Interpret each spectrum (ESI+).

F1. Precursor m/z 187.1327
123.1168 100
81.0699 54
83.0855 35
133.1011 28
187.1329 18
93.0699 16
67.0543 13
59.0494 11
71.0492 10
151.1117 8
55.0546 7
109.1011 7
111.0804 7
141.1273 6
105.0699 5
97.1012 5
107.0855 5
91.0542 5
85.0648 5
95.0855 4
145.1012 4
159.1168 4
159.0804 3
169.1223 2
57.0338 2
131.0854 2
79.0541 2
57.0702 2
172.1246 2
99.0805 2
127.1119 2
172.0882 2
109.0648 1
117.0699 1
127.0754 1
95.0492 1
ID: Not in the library, but it fragments like 3-hydroxy-8-undecenoic acid (CCC=CCCCCC(O)CC(=O)O) offset by -14.0157 = -CH2. That gives C10H18O3 ([M+H]+). The link is tentative. Retention 10.8 min.
Peak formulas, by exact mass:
- 187.1329: C10H19O3+ precursor
- 169.1223: C10H17O2+ (H2O lost)
- 151.1117: C10H15O+ (2 H2O lost)
- 141.1273: C9H17O+ (CH2O2 lost)
- 133.1011: C10H13+ (3 H2O lost)
- 127.1119: C8H15O+ (C2H4O2 lost)
- 127.0754: C7H11O2+ (C3H8O lost)
- 123.1168: C9H15+ (CH2O2 + H2O lost)
- 109.1011: C8H13+ (C2H6O3 lost)
- 109.0648: C7H9O+ (C3H10O2 lost)
- 107.0855: C8H11+ (C2H8O3 lost)
- 105.0699: C8H9+ (C2H10O3 lost)
- 97.1012: C7H13+ (C3H6O3 lost)
- 95.0855: C7H11+ (C3H8O3 lost)
- 95.0492: C6H7O+ (C4H12O2 lost)
- 93.0699: C7H9+ (C3H10O3 lost)
- 91.0542: C7H7+ (C3H12O3 lost)
- 85.0648: C5H9O+ (C5H10O2 lost)
- 83.0855: C6H11+ (C4H8O3 lost)
- 81.0699: C6H9+ (C4H10O3 lost)
- 79.0541: C6H7+ (C4H12O3 lost)
- 71.0492: C4H7O+ (C6H12O2 lost)
- 67.0543: C5H7+ (C5H12O3 lost)
- 59.0494: C3H7O+ (C7H12O2 lost)
- 57.0702: C4H9+ (C6H10O3 lost)
- 57.0338: C3H5O+ (C7H14O2 lost)
- 55.0546: C4H7+ (C6H12O3 lost)

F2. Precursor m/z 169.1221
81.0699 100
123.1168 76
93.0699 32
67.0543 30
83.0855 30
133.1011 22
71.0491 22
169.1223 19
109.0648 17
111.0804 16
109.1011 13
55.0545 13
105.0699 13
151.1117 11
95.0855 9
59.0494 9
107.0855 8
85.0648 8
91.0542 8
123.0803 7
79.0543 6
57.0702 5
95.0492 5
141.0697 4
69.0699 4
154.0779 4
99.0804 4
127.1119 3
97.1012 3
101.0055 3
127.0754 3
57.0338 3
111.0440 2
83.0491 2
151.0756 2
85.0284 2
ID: Ion formula C10H17O2+; adduct and structure open. (p = 1.00). Retention 10.8 min.
Peak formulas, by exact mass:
- 169.1223: C10H17O2+ precursor
- 151.1117: C10H15O+ (H2O lost)
- 133.1011: C10H13+ (2 H2O lost)
- 123.1168: C9H15+ (CH2O2 lost)
- 123.0803: C8H11O+ (C2H6O lost)
- 111.0804: C7H11O+ (C3H6O lost)
- 109.1011: C8H13+ (C2H4O2 lost)
- 109.0648: C7H9O+ (C3H8O lost)
- 107.0855: C8H11+ (C2H6O2 lost)
- 105.0699: C8H9+ (C2H8O2 lost)
- 95.0855: C7H11+ (C3H6O2 lost)
- 95.0492: C6H7O+ (C4H10O lost)
- 93.0699: C7H9+ (C3H8O2 lost)
- 91.0542: C7H7+ (C3H10O2 lost)
- 85.0648: C5H9O+ (C5H8O lost)
- 83.0855: C6H11+ (C4H6O2 lost)
- 81.0699: C6H9+ (C4H8O2 lost)
- 79.0543: C6H7+ (C4H10O2 lost)
- 71.0491: C4H7O+ (C6H10O lost)
- 67.0543: C5H7+ (C5H10O2 lost)
- 59.0494: C3H7O+ (C7H10O lost)
- 57.0702: C4H9+ (C6H8O2 lost)
- 55.0545: C4H7+ (C6H10O2 lost)

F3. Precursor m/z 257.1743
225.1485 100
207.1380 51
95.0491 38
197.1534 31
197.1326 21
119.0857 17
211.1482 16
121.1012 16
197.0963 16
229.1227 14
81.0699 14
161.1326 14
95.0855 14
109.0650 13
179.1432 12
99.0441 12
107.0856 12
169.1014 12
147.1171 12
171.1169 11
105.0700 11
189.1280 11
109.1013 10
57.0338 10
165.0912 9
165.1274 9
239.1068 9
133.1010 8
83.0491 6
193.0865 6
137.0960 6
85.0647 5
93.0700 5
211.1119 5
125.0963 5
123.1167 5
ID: C14H25O4+; most likely C14H24O4 as [M+H]+. No structure assigned. (p = 0.96). Retention 10.8 min.
Peak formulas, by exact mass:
- 225.1485: C13H21O3+ (CH4O lost)
- 207.1380: C13H19O2+ (CH6O2 lost)
- 197.1534: C12H21O2+ (C2H4O2 lost)
- 189.1280: C13H17O+ (CH8O3 lost)
- 179.1432: C12H19O+ (C2H6O3 lost)
- 171.1169: C13H15+ (CH10O4 lost)
- 169.1014: C13H13+ (CH12O4 lost)
- 165.1274: C11H17O+ (C3H8O3 lost)
- 161.1326: C12H17+ (C2H8O4 lost)
- 147.1171: C11H15+ (C3H10O4 lost)
- 137.0960: C9H13O+ (C5H12O3 lost)
- 133.1010: C10H13+ (C4H12O4 lost)
- 125.0963: C8H13O+ (C6H12O3 lost)
- 123.1167: C9H15+ (C5H10O4 lost)
- 121.1012: C9H13+ (C5H12O4 lost)
- 119.0857: C9H11+ (C5H14O4 lost)
- 109.1013: C8H13+ (C6H12O4 lost)
- 109.0650: C7H9O+ (C7H16O3 lost)
- 107.0856: C8H11+ (C6H14O4 lost)
- 105.0700: C8H9+ (C6H16O4 lost)
- 99.0441: C5H7O2+ (C9H18O2 lost)
- 95.0855: C7H11+ (C7H14O4 lost)
- 95.0491: C6H7O+ (C8H18O3 lost)
- 93.0700: C7H9+ (C7H16O4 lost)
- 85.0647: C5H9O+ (C9H16O3 lost)
- 83.0491: C5H7O+ (C9H18O3 lost)
- 81.0699: C6H9+ (C8H16O4 lost)
- 57.0338: C3H5O+

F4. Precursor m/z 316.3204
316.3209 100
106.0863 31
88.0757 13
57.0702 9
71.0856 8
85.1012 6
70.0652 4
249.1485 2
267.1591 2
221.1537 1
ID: Ion formula C19H42NO2+; adduct and structure open. (p = 1.00). Retention 10.9 min.
Peak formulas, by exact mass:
- 316.3209: C19H42NO2+ precursor
- 85.1012: C6H13+
- 71.0856: C5H11+
- 57.0702: C4H9+

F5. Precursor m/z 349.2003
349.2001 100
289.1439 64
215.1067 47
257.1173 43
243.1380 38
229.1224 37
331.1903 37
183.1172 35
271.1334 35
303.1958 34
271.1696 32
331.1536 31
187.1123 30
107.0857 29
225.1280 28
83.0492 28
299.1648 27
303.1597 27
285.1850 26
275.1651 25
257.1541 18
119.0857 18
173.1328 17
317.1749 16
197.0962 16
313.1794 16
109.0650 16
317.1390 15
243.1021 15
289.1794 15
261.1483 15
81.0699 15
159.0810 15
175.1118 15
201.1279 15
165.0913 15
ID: Ion formula C20H29O5+; adduct and structure open. (p = 0.98). Retention 10.9 min.
Peak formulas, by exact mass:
- 349.2001: C20H29O5+ precursor
- 331.1903: C20H27O4+ (H2O lost)
- 317.1749: C19H25O4+ (CH4O lost)
- 313.1794: C20H25O3+ (2 H2O lost)
- 303.1958: C19H27O3+ (CH2O2 lost)
- 303.1597: C18H23O4+ (C2H6O lost)
- 299.1648: C19H23O3+ (CH6O2 lost)
- 289.1794: C18H25O3+ (C2H4O2 lost)
- 289.1439: C17H21O4+ (C3H8O lost)
- 285.1850: C19H25O2+ (CH2O2 + H2O lost)
- 275.1651: C17H23O3+ (C3H6O2 lost)
- 271.1696: C18H23O2+ (C2H6O3 lost)
- 271.1334: C17H19O3+ (C3H10O2 lost)
- 261.1483: C16H21O3+ (C4H8O2 lost)
- 257.1541: C17H21O2+ (C3H8O3 lost)
- 243.1380: C16H19O2+ (C4H10O3 lost)
- 229.1224: C15H17O2+ (C5H12O3 lost)
- 215.1067: C14H15O2+ (C6H14O3 lost)
- 201.1279: C14H17O+ (C6H12O4 lost)
- 187.1123: C13H15O+ (C7H14O4 lost)
- 183.1172: C14H15+ (C6H14O5 lost)
- 175.1118: C12H15O+ (C8H14O4 lost)
- 173.1328: C13H17+ (C7H12O5 lost)
- 165.0913: C10H13O2+ (C10H16O3 lost)
- 159.0810: C11H11O+ (C9H18O4 lost)
- 119.0857: C9H11+
- 109.0650: C7H9O+
- 107.0857: C8H11+
- 83.0492: C5H7O+
- 81.0699: C6H9+

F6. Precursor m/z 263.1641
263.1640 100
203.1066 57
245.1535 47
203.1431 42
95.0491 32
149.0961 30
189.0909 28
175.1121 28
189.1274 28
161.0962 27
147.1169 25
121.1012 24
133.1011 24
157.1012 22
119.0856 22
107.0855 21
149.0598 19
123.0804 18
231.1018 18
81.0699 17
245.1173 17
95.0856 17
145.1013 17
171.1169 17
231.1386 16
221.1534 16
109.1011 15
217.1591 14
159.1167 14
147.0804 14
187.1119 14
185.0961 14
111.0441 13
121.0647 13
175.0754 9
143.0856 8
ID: Ion formula C16H23O3+; adduct and structure open. (p = 1.00). Retention 10.9 min.
Peak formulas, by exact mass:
- 263.1640: C16H23O3+ precursor
- 245.1535: C16H21O2+ (H2O lost)
- 231.1386: C15H19O2+ (CH4O lost)
- 221.1534: C14H21O2+ (C2H2O lost)
- 217.1591: C15H21O+ (CH2O2 lost)
- 203.1431: C14H19O+ (C2H4O2 lost)
- 203.1066: C13H15O2+ (C3H8O lost)
- 189.1274: C13H17O+ (C3H6O2 lost)
- 189.0909: C12H13O2+ (C4H10O lost)
- 187.1119: C13H15O+ (C3H8O2 lost)
- 185.0961: C13H13O+ (C3H10O2 lost)
- 175.1121: C12H15O+ (C4H8O2 lost)
- 175.0754: C11H11O2+ (C5H12O lost)
- 171.1169: C13H15+ (C3H8O3 lost)
- 161.0962: C11H13O+ (C5H10O2 lost)
- 159.1167: C12H15+ (C4H8O3 lost)
- 157.1012: C12H13+ (C4H10O3 lost)
- 149.0961: C10H13O+ (C6H10O2 lost)
- 149.0598: C9H9O2+ (C7H14O lost)
- 147.1169: C11H15+ (C5H8O3 lost)
- 147.0804: C10H11O+ (C6H12O2 lost)
- 145.1013: C11H13+ (C5H10O3 lost)
- 143.0856: C11H11+ (C5H12O3 lost)
- 133.1011: C10H13+ (C6H10O3 lost)
- 123.0804: C8H11O+ (C8H12O2 lost)
- 121.1012: C9H13+ (C7H10O3 lost)
- 121.0647: C8H9O+ (C8H14O2 lost)
- 119.0856: C9H11+ (C7H12O3 lost)
- 111.0441: C6H7O2+ (C10H16O lost)
- 109.1011: C8H13+ (C8H10O3 lost)
- 107.0855: C8H11+ (C8H12O3 lost)
- 95.0856: C7H11+ (C9H12O3 lost)
- 95.0491: C6H7O+ (C10H16O2 lost)
- 81.0699: C6H9+ (C10H14O3 lost)

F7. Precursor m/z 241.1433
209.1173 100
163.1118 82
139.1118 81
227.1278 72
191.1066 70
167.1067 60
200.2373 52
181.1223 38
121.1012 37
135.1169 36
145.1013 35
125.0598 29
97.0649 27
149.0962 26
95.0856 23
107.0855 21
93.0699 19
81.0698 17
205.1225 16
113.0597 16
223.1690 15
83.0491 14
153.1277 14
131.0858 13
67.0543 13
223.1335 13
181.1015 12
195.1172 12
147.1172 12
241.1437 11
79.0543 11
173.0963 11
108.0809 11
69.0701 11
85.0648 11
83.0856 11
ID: Ion formula C13H21O4+; adduct and structure open. (p = 1.00). Retention 11.0 min.
Peak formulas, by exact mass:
- 241.1437: C13H21O4+ precursor
- 227.1278: C12H19O4+ (CH2 lost)
- 223.1335: C13H19O3+ (H2O lost)
- 209.1173: C12H17O3+ (CH4O lost)
- 205.1225: C13H17O2+ (2 H2O lost)
- 191.1066: C12H15O2+ (CH6O2 lost)
- 181.1223: C11H17O2+ (C2H4O2 lost)
- 173.0963: C12H13O+ (CH8O3 lost)
- 167.1067: C10H15O2+ (C3H6O2 lost)
- 163.1118: C11H15O+ (C2H6O3 lost)
- 153.1277: C10H17O+ (C3H4O3 lost)
- 149.0962: C10H13O+ (C3H8O3 lost)
- 147.1172: C11H15+ (C2H6O4 lost)
- 145.1013: C11H13+ (C2H8O4 lost)
- 139.1118: C9H15O+ (C4H6O3 lost)
- 135.1169: C10H15+ (C3H6O4 lost)
- 131.0858: C10H11+ (C3H10O4 lost)
- 125.0598: C7H9O2+ (C6H12O2 lost)
- 121.1012: C9H13+ (C4H8O4 lost)
- 113.0597: C6H9O2+ (C7H12O2 lost)
- 107.0855: C8H11+ (C5H10O4 lost)
- 97.0649: C6H9O+ (C7H12O3 lost)
- 95.0856: C7H11+ (C6H10O4 lost)
- 93.0699: C7H9+ (C6H12O4 lost)
- 85.0648: C5H9O+ (C8H12O3 lost)
- 83.0856: C6H11+ (C7H10O4 lost)
- 83.0491: C5H7O+ (C8H14O3 lost)
- 81.0698: C6H9+ (C7H12O4 lost)
- 79.0543: C6H7+ (C7H14O4 lost)
- 69.0701: C5H9+ (C8H12O4 lost)
- 67.0543: C5H7+ (C8H14O4 lost)

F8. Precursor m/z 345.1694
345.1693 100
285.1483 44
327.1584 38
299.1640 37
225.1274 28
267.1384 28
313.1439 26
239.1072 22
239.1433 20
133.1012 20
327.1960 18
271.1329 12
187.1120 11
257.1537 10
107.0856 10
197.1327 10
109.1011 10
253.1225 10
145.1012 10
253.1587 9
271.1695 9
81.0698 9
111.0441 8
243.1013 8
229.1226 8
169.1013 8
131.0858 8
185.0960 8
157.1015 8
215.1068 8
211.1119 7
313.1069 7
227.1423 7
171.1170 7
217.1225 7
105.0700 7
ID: Ion formula C20H25O5+; adduct and structure open. (p = 1.00). Retention 11.0 min.
Peak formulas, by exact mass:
- 345.1693: C20H25O5+ precursor
- 327.1584: C20H23O4+ (H2O lost)
- 313.1439: C19H21O4+ (CH4O lost)
- 299.1640: C19H23O3+ (CH2O2 lost)
- 285.1483: C18H21O3+ (C2H4O2 lost)
- 271.1695: C18H23O2+ (C2H2O3 lost)
- 271.1329: C17H19O3+ (C3H6O2 lost)
- 267.1384: C18H19O2+ (C2H6O3 lost)
- 257.1537: C17H21O2+ (C3H4O3 lost)
- 253.1587: C18H21O+ (C2H4O4 lost)
- 253.1225: C17H17O2+ (C3H8O3 lost)
- 243.1013: C15H15O3+ (C5H10O2 lost)
- 239.1433: C17H19O+ (C3H6O4 lost)
- 239.1072: C16H15O2+ (C4H10O3 lost)
- 229.1226: C15H17O2+ (C5H8O3 lost)
- 227.1423: C16H19O+ (C4H6O4 lost)
- 225.1274: C16H17O+ (C4H8O4 lost)
- 217.1225: C14H17O2+ (C6H8O3 lost)
- 215.1068: C14H15O2+ (C6H10O3 lost)
- 211.1119: C15H15O+ (C5H10O4 lost)
- 197.1327: C15H17+ (C5H8O5 lost)
- 187.1120: C13H15O+ (C7H10O4 lost)
- 185.0960: C13H13O+ (C7H12O4 lost)
- 171.1170: C13H15+ (C7H10O5 lost)
- 169.1013: C13H13+ (C7H12O5 lost)
- 157.1015: C12H13+ (C8H12O5 lost)
- 145.1012: C11H13+
- 133.1012: C10H13+
- 131.0858: C10H11+
- 111.0441: C6H7O2+
- 109.1011: C8H13+
- 107.0856: C8H11+
- 105.0700: C8H9+
- 81.0698: C6H9+

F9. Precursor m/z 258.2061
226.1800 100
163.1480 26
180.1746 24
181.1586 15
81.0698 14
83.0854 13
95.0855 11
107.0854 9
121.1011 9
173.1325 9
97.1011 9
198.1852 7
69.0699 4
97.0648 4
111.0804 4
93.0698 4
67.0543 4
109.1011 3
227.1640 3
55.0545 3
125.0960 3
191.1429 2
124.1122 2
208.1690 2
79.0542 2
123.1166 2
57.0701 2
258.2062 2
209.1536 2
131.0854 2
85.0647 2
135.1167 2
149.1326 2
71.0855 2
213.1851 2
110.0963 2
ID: Ion formula C14H28NO3+; adduct and structure open. Likely class: Fatty Acyls. (p = 1.00). Retention 11.0 min.
Peak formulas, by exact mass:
- 258.2062: C14H28NO3+ precursor
- 226.1800: C13H24NO2+ (CH4O lost)
- 198.1852: C12H24NO+ (C2H4O2 lost)
- 181.1586: C12H21O+ (C2H7NO2 lost)
- 180.1746: C12H22N+ (C2H6O3 lost)
- 173.1325: C13H17+ (CH11NO3 lost)
- 163.1480: C12H19+ (C2H9NO3 lost)
- 121.1011: C9H13+ (C5H15NO3 lost)
- 111.0804: C7H11O+ (C7H17NO2 lost)
- 107.0854: C8H11+ (C6H17NO3 lost)
- 97.1011: C7H13+ (C7H15NO3 lost)
- 97.0648: C6H9O+ (C8H19NO2 lost)
- 95.0855: C7H11+ (C7H17NO3 lost)
- 93.0698: C7H9+ (C7H19NO3 lost)
- 83.0854: C6H11+ (C8H17NO3 lost)
- 81.0698: C6H9+ (C8H19NO3 lost)
- 69.0699: C5H9+ (C9H19NO3 lost)

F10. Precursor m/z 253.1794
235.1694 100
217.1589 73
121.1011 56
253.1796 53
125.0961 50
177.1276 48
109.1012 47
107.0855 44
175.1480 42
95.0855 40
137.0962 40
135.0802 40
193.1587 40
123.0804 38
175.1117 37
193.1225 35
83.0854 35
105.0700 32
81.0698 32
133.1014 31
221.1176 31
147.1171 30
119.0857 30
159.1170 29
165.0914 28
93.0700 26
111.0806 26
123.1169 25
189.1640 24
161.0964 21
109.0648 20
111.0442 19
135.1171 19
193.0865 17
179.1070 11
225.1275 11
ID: C15H25O3+; most likely C15H24O3 as [M+H]+. No structure assigned. (p = 0.84). Retention 11.0 min.
Peak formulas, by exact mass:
- 253.1796: C15H25O3+ precursor
- 235.1694: C15H23O2+ (H2O lost)
- 217.1589: C15H21O+ (2 H2O lost)
- 193.1587: C13H21O+ (C2H4O2 lost)
- 193.1225: C12H17O2+ (C3H8O lost)
- 189.1640: C14H21+ (CH2O2 + H2O lost)
- 179.1070: C11H15O2+ (C4H10O lost)
- 177.1276: C12H17O+ (C3H8O2 lost)
- 175.1480: C13H19+ (C2H6O3 lost)
- 175.1117: C12H15O+ (C3H10O2 lost)
- 165.0914: C10H13O2+ (C5H12O lost)
- 159.1170: C12H15+ (C3H10O3 lost)
- 147.1171: C11H15+ (C4H10O3 lost)
- 137.0962: C9H13O+ (C6H12O2 lost)
- 135.1171: C10H15+ (C5H10O3 lost)
- 135.0802: C9H11O+ (C6H14O2 lost)
- 133.1014: C10H13+ (C5H12O3 lost)
- 125.0961: C8H13O+ (C7H12O2 lost)
- 123.1169: C9H15+ (C6H10O3 lost)
- 123.0804: C8H11O+ (C7H14O2 lost)
- 121.1011: C9H13+ (C6H12O3 lost)
- 119.0857: C9H11+ (C6H14O3 lost)
- 111.0806: C7H11O+ (C8H14O2 lost)
- 111.0442: C6H7O2+ (C9H18O lost)
- 109.1012: C8H13+ (C7H12O3 lost)
- 109.0648: C7H9O+ (C8H16O2 lost)
- 107.0855: C8H11+ (C7H14O3 lost)
- 105.0700: C8H9+ (C7H16O3 lost)
- 95.0855: C7H11+ (C8H14O3 lost)
- 93.0700: C7H9+ (C8H16O3 lost)
- 83.0854: C6H11+ (C9H14O3 lost)
- 81.0698: C6H9+ (C9H16O3 lost)

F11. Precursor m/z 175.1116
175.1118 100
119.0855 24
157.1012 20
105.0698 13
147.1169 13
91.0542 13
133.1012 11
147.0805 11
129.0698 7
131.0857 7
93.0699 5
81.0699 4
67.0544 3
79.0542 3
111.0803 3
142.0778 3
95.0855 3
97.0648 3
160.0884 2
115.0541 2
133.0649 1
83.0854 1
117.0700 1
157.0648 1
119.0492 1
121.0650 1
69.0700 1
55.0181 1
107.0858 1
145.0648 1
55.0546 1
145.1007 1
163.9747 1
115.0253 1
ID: Ion formula C12H15O+; adduct and structure open. Possibly formed in the source. (p = 1.00). Retention 11.1 min.
Peak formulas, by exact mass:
- 175.1118: C12H15O+ precursor
- 157.1012: C12H13+ (H2O lost)
- 147.1169: C11H15+ (CO lost)
- 147.0805: C10H11O+ (C2H4 lost)
- 142.0778: C11H10+•
- 133.1012: C10H13+ (C2H2O lost)
- 133.0649: C9H9O+ (C3H6 lost)
- 131.0857: C10H11+ (C2H4O lost)
- 129.0698: C10H9+ (C2H6O lost)
- 119.0855: C9H11+ (C3H4O lost)
- 117.0700: C9H9+ (C3H6O lost)
- 115.0541: C9H7+ (C3H8O lost)
- 111.0803: C7H11O+ (C5H4 lost)
- 105.0698: C8H9+ (C4H6O lost)
- 97.0648: C6H9O+ (C6H6 lost)
- 95.0855: C7H11+ (C5H4O lost)
- 93.0699: C7H9+ (C5H6O lost)
- 91.0542: C7H7+ (C5H8O lost)
- 83.0854: C6H11+ (C6H4O lost)
- 81.0699: C6H9+ (C6H6O lost)
- 79.0542: C6H7+ (C6H8O lost)
- 67.0544: C5H7+ (C7H8O lost)

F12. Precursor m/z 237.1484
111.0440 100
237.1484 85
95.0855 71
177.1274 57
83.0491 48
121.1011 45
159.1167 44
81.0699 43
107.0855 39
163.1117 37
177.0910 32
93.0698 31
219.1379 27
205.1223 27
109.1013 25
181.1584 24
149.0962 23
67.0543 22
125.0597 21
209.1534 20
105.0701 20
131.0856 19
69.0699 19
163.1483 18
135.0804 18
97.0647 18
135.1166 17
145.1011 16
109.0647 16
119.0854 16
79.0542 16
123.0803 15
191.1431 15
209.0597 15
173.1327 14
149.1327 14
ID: Ion formula C14H21O3+; adduct and structure open. (p = 1.00). Retention 11.1 min.
Peak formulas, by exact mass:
- 237.1484: C14H21O3+ precursor
- 219.1379: C14H19O2+ (H2O lost)
- 209.1534: C13H21O2+ (CO lost)
- 205.1223: C13H17O2+ (CH4O lost)
- 191.1431: C13H19O+ (CH2O2 lost)
- 181.1584: C12H21O+ (C2O2 lost)
- 177.1274: C12H17O+ (C2H4O2 lost)
- 177.0910: C11H13O2+ (C3H8O lost)
- 173.1327: C13H17+ (CH2O2 + H2O lost)
- 163.1483: C12H19+ (C2H2O3 lost)
- 163.1117: C11H15O+ (C3H6O2 lost)
- 159.1167: C12H15+ (C2H6O3 lost)
- 149.1327: C11H17+ (C3H4O3 lost)
- 149.0962: C10H13O+ (C4H8O2 lost)
- 145.1011: C11H13+ (C3H8O3 lost)
- 135.1166: C10H15+ (C4H6O3 lost)
- 135.0804: C9H11O+ (C5H10O2 lost)
- 131.0856: C10H11+ (C4H10O3 lost)
- 125.0597: C7H9O2+ (C7H12O lost)
- 123.0803: C8H11O+ (C6H10O2 lost)
- 121.1011: C9H13+ (C5H8O3 lost)
- 119.0854: C9H11+ (C5H10O3 lost)
- 111.0440: C6H7O2+ (C8H14O lost)
- 109.1013: C8H13+ (C6H8O3 lost)
- 109.0647: C7H9O+ (C7H12O2 lost)
- 107.0855: C8H11+ (C6H10O3 lost)
- 105.0701: C8H9+ (C6H12O3 lost)
- 97.0647: C6H9O+ (C8H12O2 lost)
- 95.0855: C7H11+ (C7H10O3 lost)
- 93.0698: C7H9+ (C7H12O3 lost)
- 83.0491: C5H7O+ (C9H14O2 lost)
- 81.0699: C6H9+ (C8H12O3 lost)
- 79.0542: C6H7+ (C8H14O3 lost)
- 69.0699: C5H9+ (C9H12O3 lost)
- 67.0543: C5H7+ (C9H14O3 lost)

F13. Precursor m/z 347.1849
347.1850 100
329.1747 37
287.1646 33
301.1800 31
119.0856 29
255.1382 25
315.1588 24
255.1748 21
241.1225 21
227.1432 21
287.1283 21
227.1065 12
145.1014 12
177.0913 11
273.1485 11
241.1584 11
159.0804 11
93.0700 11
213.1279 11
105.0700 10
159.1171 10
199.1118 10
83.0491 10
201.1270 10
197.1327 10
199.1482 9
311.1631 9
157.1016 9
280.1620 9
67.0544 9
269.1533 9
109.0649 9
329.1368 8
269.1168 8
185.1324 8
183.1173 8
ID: Ion formula C20H27O5+; adduct and structure open. (p = 0.99). Retention 11.1 min.
Peak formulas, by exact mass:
- 347.1850: C20H27O5+ precursor
- 329.1747: C20H25O4+ (H2O lost)
- 315.1588: C19H23O4+ (CH4O lost)
- 311.1631: C20H23O3+ (2 H2O lost)
- 301.1800: C19H25O3+ (CH2O2 lost)
- 287.1646: C18H23O3+ (C2H4O2 lost)
- 287.1283: C17H19O4+ (C3H8O lost)
- 273.1485: C17H21O3+ (C3H6O2 lost)
- 269.1533: C18H21O2+ (C2H6O3 lost)
- 269.1168: C17H17O3+ (C3H10O2 lost)
- 255.1748: C18H23O+ (C2H4O4 lost)
- 255.1382: C17H19O2+ (C3H8O3 lost)
- 241.1584: C17H21O+ (C3H6O4 lost)
- 241.1225: C16H17O2+ (C4H10O3 lost)
- 227.1432: C16H19O+ (C4H8O4 lost)
- 227.1065: C15H15O2+ (C5H12O3 lost)
- 213.1279: C15H17O+ (C5H10O4 lost)
- 201.1270: C14H17O+ (C6H10O4 lost)
- 199.1482: C15H19+ (C5H8O5 lost)
- 199.1118: C14H15O+ (C6H12O4 lost)
- 197.1327: C15H17+ (C5H10O5 lost)
- 185.1324: C14H17+ (C6H10O5 lost)
- 183.1173: C14H15+ (C6H12O5 lost)
- 177.0913: C11H13O2+ (C9H14O3 lost)
- 159.1171: C12H15+ (C8H12O5 lost)
- 159.0804: C11H11O+ (C9H16O4 lost)
- 157.1016: C12H13+ (C8H14O5 lost)
- 145.1014: C11H13+
- 119.0856: C9H11+
- 109.0649: C7H9O+
- 105.0700: C8H9+
- 93.0700: C7H9+
- 83.0491: C5H7O+
- 67.0544: C5H7+

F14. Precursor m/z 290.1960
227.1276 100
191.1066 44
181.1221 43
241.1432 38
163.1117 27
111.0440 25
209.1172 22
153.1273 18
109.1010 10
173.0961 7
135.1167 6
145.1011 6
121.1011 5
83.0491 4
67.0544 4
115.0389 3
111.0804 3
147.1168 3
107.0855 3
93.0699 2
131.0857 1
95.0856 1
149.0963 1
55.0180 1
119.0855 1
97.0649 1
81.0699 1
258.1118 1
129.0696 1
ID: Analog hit: 4-Oxododecanedioic acid | O=C(O)CCCCCCCC(=O)CCC(=O)O | [M+NH4]+ | delta +28.0313 | +C2H4. Formula C14H24O5, [M+NH4]+. The link is tentative. Retention 11.2 min.
Peak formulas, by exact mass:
- 227.1276: C12H19O4+ (C2H9NO lost)
- 209.1172: C12H17O3+ (C2H11NO2 lost)
- 191.1066: C12H15O2+ (C2H13NO3 lost)
- 181.1221: C11H17O2+ (C3H11NO3 lost)
- 173.0961: C12H13O+ (C2H15NO4 lost)
- 163.1117: C11H15O+ (C3H13NO4 lost)
- 153.1273: C10H17O+ (C4H11NO4 lost)
- 149.0963: C10H13O+ (C4H15NO4 lost)
- 147.1168: C11H15+ (C3H13NO5 lost)
- 145.1011: C11H13+ (C3H15NO5 lost)
- 135.1167: C10H15+ (C4H13NO5 lost)
- 129.0696: C10H9+ (C4H19NO5 lost)
- 121.1011: C9H13+ (C5H15NO5 lost)
- 119.0855: C9H11+ (C5H17NO5 lost)
- 111.0804: C7H11O+ (C7H17NO4 lost)
- 111.0440: C6H7O2+ (C8H21NO3 lost)
- 109.1010: C8H13+ (C6H15NO5 lost)
- 107.0855: C8H11+ (C6H17NO5 lost)
- 97.0649: C6H9O+ (C8H19NO4 lost)
- 95.0856: C7H11+ (C7H17NO5 lost)
- 93.0699: C7H9+ (C7H19NO5 lost)
- 83.0491: C5H7O+

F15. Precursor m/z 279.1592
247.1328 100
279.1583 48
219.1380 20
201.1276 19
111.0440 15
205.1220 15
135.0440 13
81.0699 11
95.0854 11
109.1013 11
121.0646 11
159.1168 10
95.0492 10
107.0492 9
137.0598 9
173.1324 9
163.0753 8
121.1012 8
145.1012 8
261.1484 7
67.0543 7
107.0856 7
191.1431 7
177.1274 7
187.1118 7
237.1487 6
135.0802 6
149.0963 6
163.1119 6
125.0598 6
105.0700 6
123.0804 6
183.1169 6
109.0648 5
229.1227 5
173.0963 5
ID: Ion formula C16H23O4+; adduct and structure open. (p = 1.00). Retention 11.2 min.
Peak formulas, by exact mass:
- 279.1583: C16H23O4+ precursor
- 261.1484: C16H21O3+ (H2O lost)
- 247.1328: C15H19O3+ (CH4O lost)
- 237.1487: C14H21O3+ (C2H2O lost)
- 229.1227: C15H17O2+ (CH6O2 lost)
- 219.1380: C14H19O2+ (C2H4O2 lost)
- 205.1220: C13H17O2+ (C3H6O2 lost)
- 201.1276: C14H17O+ (C2H6O3 lost)
- 191.1431: C13H19O+ (C3H4O3 lost)
- 187.1118: C13H15O+ (C3H8O3 lost)
- 183.1169: C14H15+ (C2H8O4 lost)
- 177.1274: C12H17O+ (C4H6O3 lost)
- 173.1324: C13H17+ (C3H6O4 lost)
- 173.0963: C12H13O+ (C4H10O3 lost)
- 163.1119: C11H15O+ (C5H8O3 lost)
- 163.0753: C10H11O2+ (C6H12O2 lost)
- 159.1168: C12H15+ (C4H8O4 lost)
- 149.0963: C10H13O+ (C6H10O3 lost)
- 145.1012: C11H13+ (C5H10O4 lost)
- 137.0598: C8H9O2+ (C8H14O2 lost)
- 135.0802: C9H11O+ (C7H12O3 lost)
- 135.0440: C8H7O2+ (C8H16O2 lost)
- 125.0598: C7H9O2+ (C9H14O2 lost)
- 123.0804: C8H11O+ (C8H12O3 lost)
- 121.1012: C9H13+ (C7H10O4 lost)
- 121.0646: C8H9O+ (C8H14O3 lost)
- 111.0440: C6H7O2+ (C10H16O2 lost)
- 109.1013: C8H13+ (C8H10O4 lost)
- 109.0648: C7H9O+ (C9H14O3 lost)
- 107.0856: C8H11+ (C8H12O4 lost)
- 107.0492: C7H7O+ (C9H16O3 lost)
- 105.0700: C8H9+ (C8H14O4 lost)
- 95.0854: C7H11+ (C9H12O4 lost)
- 95.0492: C6H7O+ (C10H16O3 lost)
- 81.0699: C6H9+ (C10H14O4 lost)
- 67.0543: C5H7+

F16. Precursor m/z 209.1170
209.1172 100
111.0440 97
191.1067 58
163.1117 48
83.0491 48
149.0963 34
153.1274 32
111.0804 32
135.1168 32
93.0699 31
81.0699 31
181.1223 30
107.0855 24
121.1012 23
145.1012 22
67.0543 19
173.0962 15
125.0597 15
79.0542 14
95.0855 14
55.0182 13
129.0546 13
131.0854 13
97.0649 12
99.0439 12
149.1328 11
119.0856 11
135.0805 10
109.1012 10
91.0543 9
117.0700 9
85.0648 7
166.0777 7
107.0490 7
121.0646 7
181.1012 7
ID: Ion formula C12H17O3+; adduct and structure open. (p = 1.00) May be an in-source fragment of F14. Retention 11.2 min.
Peak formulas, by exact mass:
- 209.1172: C12H17O3+ precursor
- 191.1067: C12H15O2+ (H2O lost)
- 181.1223: C11H17O2+ (CO lost)
- 173.0962: C12H13O+ (2 H2O lost)
- 163.1117: C11H15O+ (CH2O2 lost)
- 153.1274: C10H17O+ (C2O2 lost)
- 149.0963: C10H13O+ (C2H4O2 lost)
- 145.1012: C11H13+ (CH2O2 + H2O lost)
- 135.1168: C10H15+ (C2H2O3 lost)
- 135.0805: C9H11O+ (C3H6O2 lost)
- 131.0854: C10H11+ (C2H6O3 lost)
- 129.0546: C6H9O3+ (C6H8 lost)
- 125.0597: C7H9O2+ (C5H8O lost)
- 121.1012: C9H13+ (C3H4O3 lost)
- 121.0646: C8H9O+ (C4H8O2 lost)
- 119.0856: C9H11+ (C3H6O3 lost)
- 117.0700: C9H9+ (C3H8O3 lost)
- 111.0804: C7H11O+ (C5H6O2 lost)
- 111.0440: C6H7O2+ (C6H10O lost)
- 109.1012: C8H13+ (C4H4O3 lost)
- 107.0855: C8H11+ (C4H6O3 lost)
- 107.0490: C7H7O+ (C5H10O2 lost)
- 99.0439: C5H7O2+ (C7H10O lost)
- 97.0649: C6H9O+ (C6H8O2 lost)
- 95.0855: C7H11+ (C5H6O3 lost)
- 93.0699: C7H9+ (C5H8O3 lost)
- 91.0543: C7H7+ (C5H10O3 lost)
- 85.0648: C5H9O+ (C7H8O2 lost)
- 83.0491: C5H7O+ (C7H10O2 lost)
- 81.0699: C6H9+ (C6H8O3 lost)
- 79.0542: C6H7+ (C6H10O3 lost)
- 67.0543: C5H7+ (C7H10O3 lost)
- 55.0182: C3H3O+ (C9H14O2 lost)

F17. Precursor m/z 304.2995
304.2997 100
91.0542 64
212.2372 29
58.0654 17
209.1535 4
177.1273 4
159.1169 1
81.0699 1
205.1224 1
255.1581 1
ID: [M]+ of C21H38N: Benzododecinium, CCCCCCCCCCCC[N+](C)(C)Cc1ccccc1, or an isomer much like it. Likely class: Benzene and substituted derivatives. (p = 0.96). Retention 11.2 min.
Possible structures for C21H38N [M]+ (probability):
- Benzododecinium, CCCCCCCCCCCC[N+](C)(C)Cc1ccccc1, p=96%
- other, p=4%
Peak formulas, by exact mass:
- 304.2997: C21H38N+ precursor
- 212.2372: C14H30N+ (C7H8 lost)
- 91.0542: C7H7+
- 58.0654: C3H8N+

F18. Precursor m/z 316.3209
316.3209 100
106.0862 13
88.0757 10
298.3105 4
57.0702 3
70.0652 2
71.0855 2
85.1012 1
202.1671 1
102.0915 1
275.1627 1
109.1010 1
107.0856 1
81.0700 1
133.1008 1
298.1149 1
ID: Ion formula C19H42NO2+; adduct and structure open. (p = 1.00). Retention 11.3 min.
Peak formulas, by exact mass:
- 316.3209: C19H42NO2+ precursor
- 298.3105: C19H40NO+ (H2O lost)
- 109.1010: C8H13+
- 107.0856: C8H11+
- 85.1012: C6H13+
- 81.0700: C6H9+
- 71.0855: C5H11+
- 57.0702: C4H9+

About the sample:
Listed for the study as a whole: Synechococcus, environmental samples
Mass spectrometer: Q Exactive
Study design: Interlaboratory comparison of LC-MS/MS profiling of marine dissolved organic matter and algal extracts. Samples from one lab were run in positive mode with replicate injections.
Preparation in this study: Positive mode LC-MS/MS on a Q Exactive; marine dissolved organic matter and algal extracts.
Method: positive mode MS/MS, Q Exactive
Title: DOM Interlab-LCMS 2021 - lab22
Accession: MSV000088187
